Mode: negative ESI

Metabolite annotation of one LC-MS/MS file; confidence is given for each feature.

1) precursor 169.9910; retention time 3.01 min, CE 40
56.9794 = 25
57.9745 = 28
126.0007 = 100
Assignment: C6H4NO3S-; most likely C6H5NO3S as [M-H]-. No structure assigned.
Annotated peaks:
m/z 126.0007 C5H4NOS- (loss of CO2)
m/z 57.9745 CNS-
m/z 56.9794 C2HS-
Candidates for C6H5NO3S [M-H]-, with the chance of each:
2-acetyl-1,3-thiazole-4-carboxylic acid, CC(=O)c1nc(C(=O)O)cs1, p=23%
5-acetyl-1,3-thiazole-2-carboxylic acid, CC(=O)c1cnc(C(=O)O)s1, p=4%
2-acetyl-1,3-thiazole-5-carboxylic acid, CC(=O)c1ncc(C(=O)O)s1, p=3%
not listed, p=70%

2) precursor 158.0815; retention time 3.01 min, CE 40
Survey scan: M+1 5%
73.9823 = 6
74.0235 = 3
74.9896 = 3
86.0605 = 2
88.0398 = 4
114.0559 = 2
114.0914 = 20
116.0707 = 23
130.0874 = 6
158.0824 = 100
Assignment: Unknown.

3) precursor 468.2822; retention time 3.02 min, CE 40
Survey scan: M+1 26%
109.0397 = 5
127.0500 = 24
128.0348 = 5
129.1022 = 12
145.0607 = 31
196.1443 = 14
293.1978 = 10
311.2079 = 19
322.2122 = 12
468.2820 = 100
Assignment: C22H38N5O6-; most likely C22H39N5O6 as [M-H]-. No structure assigned. Likely class: Polypeptides.
Annotated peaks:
m/z 468.2820 precursor
m/z 322.2122 C17H28N3O3-
m/z 196.1443 C10H18N3O-
m/z 145.0607 C5H9N2O3-
m/z 129.1022 C6H13N2O-
m/z 128.0348 C5H6NO3-
m/z 127.0500 C5H7N2O2-
m/z 109.0397 C5H5N2O-

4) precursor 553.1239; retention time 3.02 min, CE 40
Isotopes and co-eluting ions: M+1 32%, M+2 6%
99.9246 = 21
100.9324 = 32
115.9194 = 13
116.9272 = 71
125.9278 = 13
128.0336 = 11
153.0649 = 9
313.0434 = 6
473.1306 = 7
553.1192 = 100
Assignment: No annotation.

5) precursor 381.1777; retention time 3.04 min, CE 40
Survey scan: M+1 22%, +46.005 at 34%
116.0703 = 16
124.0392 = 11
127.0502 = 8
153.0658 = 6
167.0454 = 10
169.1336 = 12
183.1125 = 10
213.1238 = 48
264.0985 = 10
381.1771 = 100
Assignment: C17H25N4O6-; most likely C17H26N4O6 as [M-H]-. No structure assigned. Likely class: Polypeptides.
Annotated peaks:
m/z 381.1771 precursor
m/z 213.1238 C10H17N2O3-
m/z 183.1125 C9H15N2O2-
m/z 169.1336 C9H17N2O-
m/z 167.0454 C7H7N2O3-
m/z 153.0658 C7H9N2O2-
m/z 127.0502 C5H7N2O2-
m/z 124.0392 C6H6NO2-
m/z 116.0703 C5H10NO2-
Candidates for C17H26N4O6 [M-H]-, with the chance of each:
CC(C)C(NC(=O)C1CCCN1C(=O)CNC(=O)C1CCC(=O)N1)C(=O)O (in silico), p=10%
CCCC(NC(=O)C1CCCN1C(=O)CNC(=O)C1CCC(=O)N1)C(=O)O (in silico), p=4%
not listed, p=86%

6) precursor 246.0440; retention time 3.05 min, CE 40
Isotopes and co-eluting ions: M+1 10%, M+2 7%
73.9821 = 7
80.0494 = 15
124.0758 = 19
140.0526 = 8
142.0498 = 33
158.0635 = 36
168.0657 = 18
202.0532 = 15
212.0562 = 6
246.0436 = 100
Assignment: C9H12NO5S-; most likely C9H13NO5S as [M-H]-. No structure assigned.
Annotated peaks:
m/z 246.0436 precursor
m/z 212.0562 C9H10NO5- (loss of H2S)
m/z 202.0532 C8H12NO3S- (loss of CO2)
m/z 168.0657 C8H10NO3- (loss of CH2O2S)
m/z 158.0635 C7H12NOS- (loss of C2O4)
m/z 142.0498 C6H8NO3-
m/z 140.0526 C7H10NS-
m/z 124.0758 C7H10NO-
m/z 80.0494 C5H6N-

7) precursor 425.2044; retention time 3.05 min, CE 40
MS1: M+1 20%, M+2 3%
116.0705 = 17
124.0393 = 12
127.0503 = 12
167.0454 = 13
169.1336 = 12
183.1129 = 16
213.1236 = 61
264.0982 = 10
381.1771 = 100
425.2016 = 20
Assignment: C19H29N4O7-; most likely C19H30N4O7 as [M-H]-. No structure assigned. Likely class: Polypeptides.
Annotated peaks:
m/z 425.2016 precursor
m/z 381.1771 C17H25N4O6- (loss of C2H4O)
m/z 213.1236 C10H17N2O3-
m/z 183.1129 C9H15N2O2-
m/z 169.1336 C9H17N2O-
m/z 167.0454 C7H7N2O3-
m/z 127.0503 C5H7N2O2-
m/z 124.0393 C6H6NO2-
m/z 116.0705 C5H10NO2-
Candidates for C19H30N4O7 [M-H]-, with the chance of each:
CC(C)C(NC(=O)C1CCCN1C(=O)C(NC(=O)C1CCC(=O)N1)C(C)O)C(=O)O (in silico), p=20%
not listed, p=80%

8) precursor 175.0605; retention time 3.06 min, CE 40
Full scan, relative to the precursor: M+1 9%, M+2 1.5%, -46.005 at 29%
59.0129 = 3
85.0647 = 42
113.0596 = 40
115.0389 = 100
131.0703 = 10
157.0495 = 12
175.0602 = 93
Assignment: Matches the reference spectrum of 2-Isopropylmalic acid. Formula C7H12O5, ion [M-H]-, structure CC(C)C(O)(CC(=O)O)C(=O)O. Compound class: Lipids and lipid-like molecules / Fatty Acyls.
Annotated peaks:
m/z 175.0602 precursor
m/z 157.0495 C7H9O4- (loss of H2O)
m/z 131.0703 C6H11O3- (loss of CO2)
m/z 115.0389 C5H7O3- (loss of C2H4O2)
m/z 113.0596 C6H9O2- (loss of CH2O3)
m/z 85.0647 C5H9O- (loss of C2H2O4)
m/z 59.0129 C2H3O2- acetate or sugar cross-ring ion

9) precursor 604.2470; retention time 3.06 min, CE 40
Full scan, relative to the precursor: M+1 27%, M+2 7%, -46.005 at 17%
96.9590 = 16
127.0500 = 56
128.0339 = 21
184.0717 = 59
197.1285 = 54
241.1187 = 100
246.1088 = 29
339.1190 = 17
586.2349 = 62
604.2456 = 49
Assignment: The ion is C24H38N5O13-.
Annotated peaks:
m/z 604.2456 precursor
m/z 586.2349 C24H36N5O12- (loss of H2O)
m/z 339.1190 C15H19N2O7-
m/z 241.1187 C11H17N2O4-
m/z 197.1285 C10H17N2O2-
m/z 184.0717 C7H10N3O3-
m/z 128.0339 C5H6NO3-
m/z 127.0500 C5H7N2O2-

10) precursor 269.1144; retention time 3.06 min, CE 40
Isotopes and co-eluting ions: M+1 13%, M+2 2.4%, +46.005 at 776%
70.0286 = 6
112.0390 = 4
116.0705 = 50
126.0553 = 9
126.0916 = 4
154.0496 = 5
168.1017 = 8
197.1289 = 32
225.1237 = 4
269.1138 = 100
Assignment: C12H17N2O5-; most likely C12H18N2O5 as [M-H]-. No structure assigned. Likely class: Carboxylic acids and derivatives.
Annotated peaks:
m/z 269.1138 precursor
m/z 225.1237 C11H17N2O3- (loss of CO2)
m/z 197.1289 C10H17N2O2- (loss of C2O3)
m/z 168.1017 C9H14NO2-
m/z 154.0496 C7H8NO3-
m/z 126.0916 C7H12NO-
m/z 126.0553 C6H8NO2-
m/z 116.0705 C5H10NO2-
m/z 112.0390 C5H6NO2-
m/z 70.0286 C3H4NO-

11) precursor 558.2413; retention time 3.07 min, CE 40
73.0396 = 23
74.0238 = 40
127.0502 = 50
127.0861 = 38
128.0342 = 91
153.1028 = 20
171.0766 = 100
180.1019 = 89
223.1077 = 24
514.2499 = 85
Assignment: The ion is C23H36N5O11-. Another ion of the same compound would help confirm this.
Annotated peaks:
m/z 514.2499 C22H36N5O9- (loss of CO2)
m/z 223.1077 C11H15N2O3-
m/z 180.1019 C10H14NO2-
m/z 171.0766 C7H11N2O3-
m/z 153.1028 C8H13N2O-
m/z 128.0342 C5H6NO3-
m/z 127.0861 C6H11N2O-
m/z 127.0502 C5H7N2O2-
m/z 74.0238 C2H4NO2-
m/z 73.0396 C2H5N2O-

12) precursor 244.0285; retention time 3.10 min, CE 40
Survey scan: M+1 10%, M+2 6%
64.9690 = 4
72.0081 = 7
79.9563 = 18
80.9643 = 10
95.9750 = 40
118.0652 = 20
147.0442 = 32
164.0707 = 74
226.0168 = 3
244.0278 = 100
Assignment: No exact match. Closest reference: 3-Phenyllactic acid sulfate, O=C(O)C(Cc1ccccc1)OS(=O)(=O)O ([M-H]- 245.0125), shifted by -0.9840 (+HN -O). That gives C9H11NO5S ([M-H]-). The formula is firmer than the structure.
Annotated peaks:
m/z 244.0278 precursor
m/z 164.0707 C9H10NO2- (loss of SO3)
m/z 147.0442 C9H7O2- (loss of H3NO3S)
m/z 118.0652 C8H8N-
m/z 72.0081 C2H2NO2-

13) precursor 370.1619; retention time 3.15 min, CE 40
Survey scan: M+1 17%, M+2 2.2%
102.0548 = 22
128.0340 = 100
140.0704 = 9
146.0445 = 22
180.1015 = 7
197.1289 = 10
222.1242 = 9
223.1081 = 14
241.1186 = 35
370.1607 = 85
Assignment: The ion is C16H24N3O7-. Likely class: Polypeptides.
Annotated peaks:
m/z 370.1607 precursor
m/z 241.1186 C11H17N2O4-
m/z 223.1081 C11H15N2O3-
m/z 197.1289 C10H17N2O2-
m/z 180.1015 C10H14NO2-
m/z 146.0445 C5H8NO4-
m/z 140.0704 C7H10NO2-
m/z 128.0340 C5H6NO3-
m/z 102.0548 C4H8NO2-

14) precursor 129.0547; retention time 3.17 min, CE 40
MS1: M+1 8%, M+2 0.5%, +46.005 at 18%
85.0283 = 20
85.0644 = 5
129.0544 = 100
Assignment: The ion is C6H9O3-.
Annotated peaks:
m/z 129.0544 precursor
m/z 85.0644 C5H9O- (loss of CO2)
m/z 85.0283 C4H5O2- (loss of C2H4O)

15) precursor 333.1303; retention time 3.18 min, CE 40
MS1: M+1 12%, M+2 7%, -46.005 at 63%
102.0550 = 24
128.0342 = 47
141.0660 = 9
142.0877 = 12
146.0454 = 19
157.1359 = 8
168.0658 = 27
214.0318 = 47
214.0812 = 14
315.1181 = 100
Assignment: The ion is C13H21N2O8-. Likely class: Carboxylic acids and derivatives. Another ion of the same compound would help confirm this.
Annotated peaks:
m/z 315.1181 C13H19N2O7- (loss of H2O)
m/z 168.0658 C8H10NO3-
m/z 146.0454 C5H8NO4-
m/z 141.0660 C6H9N2O2-
m/z 128.0342 C5H6NO3-
m/z 102.0550 C4H8NO2-

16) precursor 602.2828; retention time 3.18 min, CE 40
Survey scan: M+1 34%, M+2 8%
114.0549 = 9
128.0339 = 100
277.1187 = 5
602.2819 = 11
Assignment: C29H40N5O9-; most likely C29H41N5O9 as [M-H]-. No structure assigned.
Annotated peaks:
m/z 602.2819 precursor
m/z 128.0339 C5H6NO3-
m/z 114.0549 C5H8NO2-
Candidates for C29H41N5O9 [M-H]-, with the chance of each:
beta-casochemotide-1, CC(C)C(NC(=O)C1CCCN1C(=O)C(N)Cc1ccc(O)cc1)C(=O)NC(CCC(=O)O)C(=O)N1CCCC1C(=O)O, p=30%
not listed, p=70%

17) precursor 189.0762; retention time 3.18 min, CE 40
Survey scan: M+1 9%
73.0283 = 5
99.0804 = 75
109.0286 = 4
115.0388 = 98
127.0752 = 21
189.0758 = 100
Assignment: The ion is C8H13O5-.
Annotated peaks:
m/z 189.0758 precursor
m/z 127.0752 C7H11O2- (loss of CH2O3)
m/z 115.0388 C5H7O3- (loss of C3H6O2)
m/z 99.0804 C6H11O- (loss of C2H2O4)
m/z 73.0283 C3H5O2-

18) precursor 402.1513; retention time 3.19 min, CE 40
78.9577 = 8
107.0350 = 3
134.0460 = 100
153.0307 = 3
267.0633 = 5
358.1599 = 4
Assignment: The ion is C16H24N3O9-. Another ion of the same compound would help confirm this.
Annotated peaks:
m/z 134.0460 C4H8NO4-

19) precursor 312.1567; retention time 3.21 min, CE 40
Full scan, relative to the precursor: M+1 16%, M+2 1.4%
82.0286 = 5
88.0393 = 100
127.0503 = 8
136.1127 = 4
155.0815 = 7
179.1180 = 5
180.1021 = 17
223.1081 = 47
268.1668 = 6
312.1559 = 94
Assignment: The ion is C14H22N3O5-.
Annotated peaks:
m/z 312.1559 precursor
m/z 223.1081 C11H15N2O3- (loss of C3H7NO2)
m/z 180.1021 C10H14NO2-
m/z 179.1180 C10H15N2O-
m/z 155.0815 C7H11N2O2-
m/z 136.1127 C9H14N-
m/z 127.0503 C5H7N2O2-
m/z 88.0393 C3H6NO2-
m/z 82.0286 C4H4NO-

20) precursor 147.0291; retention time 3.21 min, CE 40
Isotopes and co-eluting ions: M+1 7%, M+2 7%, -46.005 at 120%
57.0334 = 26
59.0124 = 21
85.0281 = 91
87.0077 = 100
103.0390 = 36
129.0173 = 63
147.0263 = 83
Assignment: [M-H]-, C5H8O5, CC(O)(CC(=O)O)C(=O)O, Citramalic acid [level 2]. Class: Lipids and lipid-like molecules > Fatty Acyls.
Annotated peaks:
m/z 129.0173 C5H5O4- (loss of H2O)
m/z 103.0390 C4H7O3- (loss of CO2)
m/z 87.0077 C3H3O3- (loss of C2H4O2)
m/z 85.0281 C4H5O2- (loss of CH2O3)
m/z 59.0124 C2H3O2- acetate or sugar cross-ring ion
m/z 57.0334 C3H5O- (loss of C2H2O4)

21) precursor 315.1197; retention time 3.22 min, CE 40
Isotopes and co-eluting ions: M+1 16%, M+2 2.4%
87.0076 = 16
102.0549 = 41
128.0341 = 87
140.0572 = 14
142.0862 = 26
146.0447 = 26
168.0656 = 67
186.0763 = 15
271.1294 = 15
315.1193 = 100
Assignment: The ion is C13H19N2O7-. Likely class: Carboxylic acids and derivatives.
Annotated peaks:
m/z 315.1193 precursor
m/z 271.1294 C12H19N2O5- (loss of CO2)
m/z 186.0763 C8H12NO4-
m/z 168.0656 C8H10NO3-
m/z 146.0447 C5H8NO4-
m/z 142.0862 C7H12NO2-
m/z 128.0341 C5H6NO3-
m/z 102.0549 C4H8NO2-
m/z 87.0076 C3H3O3-

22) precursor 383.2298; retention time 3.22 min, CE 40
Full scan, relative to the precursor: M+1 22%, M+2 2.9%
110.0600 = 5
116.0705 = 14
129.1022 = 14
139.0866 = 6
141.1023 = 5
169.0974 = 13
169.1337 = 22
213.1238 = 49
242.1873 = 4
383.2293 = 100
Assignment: The ion is C18H31N4O5-. Likely class: Polypeptides.
Annotated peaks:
m/z 383.2293 precursor
m/z 213.1238 C10H17N2O3-
m/z 169.1337 C9H17N2O-
m/z 169.0974 C8H13N2O2-
m/z 141.1023 C7H13N2O-
m/z 139.0866 C7H11N2O-
m/z 129.1022 C6H13N2O-
m/z 116.0705 C5H10NO2-
m/z 110.0600 C6H8NO-

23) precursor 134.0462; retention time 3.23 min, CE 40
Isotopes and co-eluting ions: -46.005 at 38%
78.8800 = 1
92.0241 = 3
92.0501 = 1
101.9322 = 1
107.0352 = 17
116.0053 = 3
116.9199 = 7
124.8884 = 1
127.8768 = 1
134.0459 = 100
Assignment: Not annotated.

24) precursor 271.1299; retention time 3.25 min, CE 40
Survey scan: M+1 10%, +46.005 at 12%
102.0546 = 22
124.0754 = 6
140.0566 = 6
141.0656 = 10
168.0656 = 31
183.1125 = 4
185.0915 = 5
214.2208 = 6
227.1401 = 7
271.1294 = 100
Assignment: C12H19N2O5-; most likely C12H20N2O5 as [M-H]-. No structure assigned.
Annotated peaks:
m/z 271.1294 precursor
m/z 185.0915 C8H13N2O3- (loss of C4H6O2)
m/z 183.1125 C9H15N2O2- (loss of C3H4O3)
m/z 168.0656 C8H10NO3-
m/z 141.0656 C6H9N2O2-
m/z 124.0754 C7H10NO-
m/z 102.0546 C4H8NO2-

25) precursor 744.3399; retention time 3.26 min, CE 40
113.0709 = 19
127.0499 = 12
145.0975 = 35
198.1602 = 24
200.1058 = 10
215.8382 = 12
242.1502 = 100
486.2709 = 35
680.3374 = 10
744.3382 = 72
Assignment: Not annotated.

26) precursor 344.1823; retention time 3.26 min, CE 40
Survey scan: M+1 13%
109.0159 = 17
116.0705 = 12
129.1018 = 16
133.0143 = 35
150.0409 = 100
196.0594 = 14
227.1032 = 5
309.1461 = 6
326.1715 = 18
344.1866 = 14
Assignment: Unknown.

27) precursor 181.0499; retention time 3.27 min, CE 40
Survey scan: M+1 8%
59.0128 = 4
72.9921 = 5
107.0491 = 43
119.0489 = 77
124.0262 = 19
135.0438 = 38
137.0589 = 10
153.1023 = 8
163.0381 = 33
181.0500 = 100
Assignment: The ion is C9H9O4-. Likely class: Phenylpropanoic acids.
Annotated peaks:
m/z 181.0500 precursor
m/z 163.0381 C9H7O3- (loss of H2O)
m/z 137.0589 C8H9O2- (loss of CO2)
m/z 135.0438 C8H7O2- (loss of CH2O2)
m/z 119.0489 C8H7O- (loss of CH2O3)
m/z 107.0491 C7H7O- (loss of C2H2O3)
m/z 72.9921 C2HO3-
m/z 59.0128 C2H3O2-

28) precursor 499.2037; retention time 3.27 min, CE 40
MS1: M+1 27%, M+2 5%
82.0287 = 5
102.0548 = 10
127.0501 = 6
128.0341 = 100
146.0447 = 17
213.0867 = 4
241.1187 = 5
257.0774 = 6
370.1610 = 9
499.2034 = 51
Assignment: C21H31N4O10-; most likely C21H32N4O10 as [M-H]-. No structure assigned.
Annotated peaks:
m/z 499.2034 precursor
m/z 257.0774 C10H13N2O6-
m/z 241.1187 C11H17N2O4-
m/z 213.0867 C9H13N2O4-
m/z 146.0447 C5H8NO4-
m/z 128.0341 C5H6NO3-
m/z 127.0501 C5H7N2O2-
m/z 102.0548 C4H8NO2-
m/z 82.0287 C4H4NO-
Candidates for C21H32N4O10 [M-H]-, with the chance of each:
CCC(C)C(NC(=O)C1CCC(=O)N1)C(=O)NC(CCC(=O)O)C(=O)NC(CCC(=O)O)C(=O)O (in silico), p=9%
CC(C)CC(NC(=O)C1CCC(=O)N1)C(=O)NC(CCC(=O)O)C(=O)NC(CCC(=O)O)C(=O)O (in silico), p=8%
not listed, p=83%

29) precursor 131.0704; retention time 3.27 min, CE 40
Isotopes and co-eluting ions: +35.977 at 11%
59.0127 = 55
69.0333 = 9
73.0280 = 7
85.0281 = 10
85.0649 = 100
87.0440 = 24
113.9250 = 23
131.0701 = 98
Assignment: The ion is C6H11O3-.
Annotated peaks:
m/z 131.0701 precursor
m/z 87.0440 C4H7O2- (loss of C2H4O)
m/z 85.0649 C5H9O- (loss of CH2O2)
m/z 85.0281 C4H5O2- (loss of C2H6O)
m/z 73.0280 C3H5O2- (loss of C3H6O)
m/z 69.0333 C4H5O- (loss of C2H6O2)
m/z 59.0127 C2H3O2- (loss of C4H8O)

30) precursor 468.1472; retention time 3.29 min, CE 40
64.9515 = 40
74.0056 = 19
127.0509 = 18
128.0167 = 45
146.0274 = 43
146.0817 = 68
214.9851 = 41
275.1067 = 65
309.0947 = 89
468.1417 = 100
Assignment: Not annotated.

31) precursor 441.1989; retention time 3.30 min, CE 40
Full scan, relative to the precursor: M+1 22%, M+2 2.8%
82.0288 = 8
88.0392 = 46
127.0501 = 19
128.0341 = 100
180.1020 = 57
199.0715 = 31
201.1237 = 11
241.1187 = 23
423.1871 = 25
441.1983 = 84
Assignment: The ion is C19H29N4O8-. Likely class: Polypeptides.
Annotated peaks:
m/z 441.1983 precursor
m/z 423.1871 C19H27N4O7- (loss of H2O)
m/z 241.1187 C11H17N2O4-
m/z 201.1237 C9H17N2O3-
m/z 199.0715 C8H11N2O4-
m/z 180.1020 C10H14NO2-
m/z 128.0341 C5H6NO3-
m/z 127.0501 C5H7N2O2-
m/z 88.0392 C3H6NO2-
m/z 82.0288 C4H4NO-

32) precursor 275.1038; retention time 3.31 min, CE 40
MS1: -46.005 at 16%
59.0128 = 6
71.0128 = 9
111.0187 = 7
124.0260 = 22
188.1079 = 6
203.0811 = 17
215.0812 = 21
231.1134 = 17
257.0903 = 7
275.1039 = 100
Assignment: The ion is C14H15N2O4-. Likely class: Carboxylic acids and derivatives. May be an in-source fragment of 30.
Annotated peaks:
m/z 275.1039 precursor
m/z 257.0903 C14H13N2O3- (loss of H2O)
m/z 231.1134 C13H15N2O2- (loss of CO2)
m/z 215.0812 C12H11N2O2- (loss of C2H4O2)
m/z 203.0811 C11H11N2O2- (loss of C3H4O2)
m/z 188.1079 C12H14NO- (loss of C2HNO3)
m/z 111.0187 C4H3N2O2-
m/z 71.0128 C3H3O2-
m/z 59.0128 C2H3O2-

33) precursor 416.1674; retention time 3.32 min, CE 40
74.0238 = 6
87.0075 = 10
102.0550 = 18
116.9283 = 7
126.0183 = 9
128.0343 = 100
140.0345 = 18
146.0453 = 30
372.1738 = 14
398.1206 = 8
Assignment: The ion is C17H26N3O9-. Another ion of the same compound would help confirm this.
Annotated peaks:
m/z 372.1738 C16H26N3O7- (loss of CO2)
m/z 146.0453 C5H8NO4-
m/z 140.0345 C6H6NO3-
m/z 128.0343 C5H6NO3-
m/z 126.0183 C5H4NO3-
m/z 102.0550 C4H8NO2-
m/z 87.0075 C3H3O3-
m/z 74.0238 C2H4NO2-

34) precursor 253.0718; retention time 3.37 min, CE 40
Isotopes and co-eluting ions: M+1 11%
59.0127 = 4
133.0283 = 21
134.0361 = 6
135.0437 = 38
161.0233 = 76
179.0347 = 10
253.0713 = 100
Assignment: The ion is C12H13O6-. Likely class: Cinnamic acids and derivatives.
Annotated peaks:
m/z 253.0713 precursor
m/z 179.0347 C9H7O4- (loss of C3H6O2)
m/z 161.0233 C9H5O3- (loss of C3H8O3)
m/z 135.0437 C8H7O2-
m/z 133.0283 C8H5O2-
m/z 59.0127 C2H3O2-

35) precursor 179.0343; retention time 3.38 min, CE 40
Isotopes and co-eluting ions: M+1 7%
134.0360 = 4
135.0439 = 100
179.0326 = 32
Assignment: C9H7O4-; most likely C9H8O4 as [M-H]-. No structure assigned.
Annotated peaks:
m/z 179.0326 precursor
m/z 135.0439 C8H7O2- (loss of CO2)
Candidates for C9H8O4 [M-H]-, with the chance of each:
Caffeic acid, O=C(O)C=Cc1ccc(O)c(O)c1, p=14%
not listed, p=86%

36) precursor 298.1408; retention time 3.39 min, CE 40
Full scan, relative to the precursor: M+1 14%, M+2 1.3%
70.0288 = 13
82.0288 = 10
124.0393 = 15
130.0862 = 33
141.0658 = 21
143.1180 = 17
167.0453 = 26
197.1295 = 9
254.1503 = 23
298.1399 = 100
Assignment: The ion is C13H20N3O5-.
Annotated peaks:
m/z 298.1399 precursor
m/z 254.1503 C12H20N3O3- (loss of CO2)
m/z 197.1295 C10H17N2O2-
m/z 167.0453 C7H7N2O3-
m/z 143.1180 C7H15N2O-
m/z 141.0658 C6H9N2O2-
m/z 130.0862 C6H12NO2-
m/z 124.0393 C6H6NO2-
m/z 82.0288 C4H4NO-
m/z 70.0288 C3H4NO-

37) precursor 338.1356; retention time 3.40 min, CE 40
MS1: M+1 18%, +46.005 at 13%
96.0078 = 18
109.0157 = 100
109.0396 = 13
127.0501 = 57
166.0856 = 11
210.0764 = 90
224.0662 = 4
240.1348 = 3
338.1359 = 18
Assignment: The ion is C15H20N3O6-. Another ion of the same compound would help confirm this.
Annotated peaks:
m/z 338.1359 precursor
m/z 210.0764 C10H12NO4-
m/z 166.0856 C9H12NO2-
m/z 127.0501 C5H7N2O2-
m/z 109.0396 C5H5N2O-
m/z 96.0078 C4H2NO2-

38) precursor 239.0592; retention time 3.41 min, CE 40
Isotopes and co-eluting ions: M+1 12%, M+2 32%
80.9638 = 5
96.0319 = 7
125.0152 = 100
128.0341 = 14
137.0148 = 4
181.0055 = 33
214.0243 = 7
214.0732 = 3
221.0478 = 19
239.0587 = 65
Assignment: Formula only (level 4): C11H13ClN2O2, [M-H]-.
Annotated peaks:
m/z 239.0587 precursor
m/z 221.0478 C11H10ClN2O- (loss of H2O)
m/z 181.0055 C9H6ClO2- (loss of C2H6N2)
m/z 125.0152 C7H6Cl-
